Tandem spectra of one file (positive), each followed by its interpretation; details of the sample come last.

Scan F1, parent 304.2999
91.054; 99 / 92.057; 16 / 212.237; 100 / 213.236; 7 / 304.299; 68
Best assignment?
[M]+ of C21H38N: Benzododecinium, CCCCCCCCCCCC[N+](C)(C)Cc1ccccc1, or an isomer much like it. Class: Benzene and substituted derivatives. Estimated probability 0.96. Retention 7.0 min.
Chance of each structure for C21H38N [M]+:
  Benzododecinium, CCCCCCCCCCCC[N+](C)(C)Cc1ccccc1, p=0.96
  other, p=0.04
Peak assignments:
  304.299 C21H38N+ precursor
  212.237 C14H30N+ (loss of C7H8)
  91.054 C7H7+

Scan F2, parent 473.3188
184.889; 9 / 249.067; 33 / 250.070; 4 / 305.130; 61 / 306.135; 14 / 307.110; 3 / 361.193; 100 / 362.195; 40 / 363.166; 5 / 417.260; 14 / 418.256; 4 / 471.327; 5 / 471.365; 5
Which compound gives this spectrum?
Ion C29H46O3P+, likely [M+H]+ of C29H45O3P; structure open. Estimated probability 0.94. Retention 9.8 min.
Chance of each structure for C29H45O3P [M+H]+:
  CC(C)(C)c1ccc(OP(C)(=O)Oc2ccc(C(C)(C)C)cc2C(C)(C)C)c(C(C)(C)C)c1, p=0.25
  bis(2,4-ditert-butylphenyl) methyl phosphite, COP(Oc1ccc(C(C)(C)C)cc1C(C)(C)C)Oc1ccc(C(C)(C)C)cc1C(C)(C)C, p=0.14
  Cc1cc(C(C)(C)C)c(OP(O)Oc2ccc(C(C)(C)C)cc2C(C)(C)C)c(C(C)(C)C)c1, p=0.11
  other, p=0.50
Peak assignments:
  361.193 C21H30O3P+
  305.130 C17H22O3P+

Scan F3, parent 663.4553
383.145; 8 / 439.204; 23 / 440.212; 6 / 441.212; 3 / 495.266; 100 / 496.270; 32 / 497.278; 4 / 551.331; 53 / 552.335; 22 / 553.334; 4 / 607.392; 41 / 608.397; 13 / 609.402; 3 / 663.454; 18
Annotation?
Level 2: Tris(2,4-di-tert-butylphenyl)phosphate | C42H63O4P | [M+H]+ | CC(C)(C)c1ccc(OP(=O)(Oc2ccc(C(C)(C)C)cc2C(C)(C)C)Oc2ccc(C(C)(C)C)cc2C(C)(C)C)c(C(C)(C)C)c1. (Organic acids and derivatives / Organic phosphoric acids and derivatives). Retention 11.9 min.
Peak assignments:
  663.454 C42H64O4P+ precursor
  607.392 C38H56O4P+ (loss of C4H8)
  497.278 C30H42O4P+
  495.266 C30H40O4P+

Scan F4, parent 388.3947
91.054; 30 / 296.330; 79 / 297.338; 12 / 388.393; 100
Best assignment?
[M]+ of C27H50N: N-Benzyldimethylstearyl ammonium, CCCCCCCCCCCCCCCCCC[N+](C)(C)Cc1ccccc1, or an isomer much like it. Class: Benzene and substituted derivatives. Estimated probability 0.96. Retention 9.1 min.
Chance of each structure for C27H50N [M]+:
  N-Benzyldimethylstearyl ammonium, CCCCCCCCCCCCCCCCCC[N+](C)(C)Cc1ccccc1, p=0.96
  other, p=0.04
Peak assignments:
  388.393 C27H50N+ precursor
  296.330 C20H42N+ (loss of C7H8)
  91.054 C7H7+

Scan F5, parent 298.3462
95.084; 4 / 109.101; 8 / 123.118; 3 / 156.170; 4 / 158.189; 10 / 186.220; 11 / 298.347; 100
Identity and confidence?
Ion formula C20H44N+; adduct and structure open. Estimated probability 1.00. Retention 7.4 min.
Peak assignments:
  298.347 C20H44N+ precursor
  186.220 C12H28N+
  158.189 C10H24N+

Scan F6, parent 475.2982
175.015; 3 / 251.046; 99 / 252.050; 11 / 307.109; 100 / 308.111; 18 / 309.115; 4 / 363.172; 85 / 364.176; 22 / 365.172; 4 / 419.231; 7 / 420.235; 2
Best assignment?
Ion C28H44O4P+, likely [M+H]+ of C28H43O4P; structure open. Class: Organic phosphoric acids and derivatives. Estimated probability 0.90. Retention 8.4 min.
Chance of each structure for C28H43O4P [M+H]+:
  bis(2,4-ditert-butylphenyl) hydrogen phosphate, CC(C)(C)c1ccc(OP(=O)(O)Oc2ccc(C(C)(C)C)cc2C(C)(C)C)c(C(C)(C)C)c1, p=0.30
  bis(2,6-ditert-butylphenyl) hydrogen phosphate, CC(C)(C)c1cccc(C(C)(C)C)c1OP(=O)(O)Oc1c(C(C)(C)C)cccc1C(C)(C)C, p=0.07
  CC(C)(C)CC(C)(C)c1ccc(OP(=O)(O)Oc2ccc(C(C)(C)CC(C)(C)C)cc2)cc1, p=0.04
  bis(3,5-ditert-butylphenyl) hydrogen phosphate, CC(C)(C)c1cc(OP(=O)(O)Oc2cc(C(C)(C)C)cc(C(C)(C)C)c2)cc(C(C)(C)C)c1, p=0.03
  other, p=0.56
Peak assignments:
  419.231 C24H36O4P+ (loss of C4H8)
  363.172 C20H28O4P+
  307.109 C16H20O4P+

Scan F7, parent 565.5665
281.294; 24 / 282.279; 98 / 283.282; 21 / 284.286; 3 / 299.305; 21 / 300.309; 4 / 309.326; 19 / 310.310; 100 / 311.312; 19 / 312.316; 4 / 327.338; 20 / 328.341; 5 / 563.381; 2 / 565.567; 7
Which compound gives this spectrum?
Ion C36H73N2O2+, likely [M+H]+ of C36H72N2O2; structure open. Estimated probability 0.99. Retention 13.1 min.
Chance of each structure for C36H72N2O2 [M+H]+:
  N-[2-(hexadecanoylamino)ethyl]octadecanamide, CCCCCCCCCCCCCCCCCC(=O)NCCNC(=O)CCCCCCCCCCCCCCC, p=0.63
  other, p=0.37
Peak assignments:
  565.567 C36H73N2O2+ precursor
  310.310 C20H40NO+
  309.326 C20H41N2+
  299.305 C18H39N2O+
  282.279 C18H36NO+
  281.294 C18H37N2+

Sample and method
Species: Homo sapiens
Mass spectrometer: maXis
Preparation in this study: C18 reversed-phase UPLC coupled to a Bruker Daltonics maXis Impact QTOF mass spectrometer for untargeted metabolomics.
Study design: Untargeted metabolomics of human fecal and plasma samples, a subset of two larger datasets, matched between the two sample types.
Method: C18 RP-UPLC, Bruker maXis Impact
Study: ONR Fecal match - ONR Plasma match
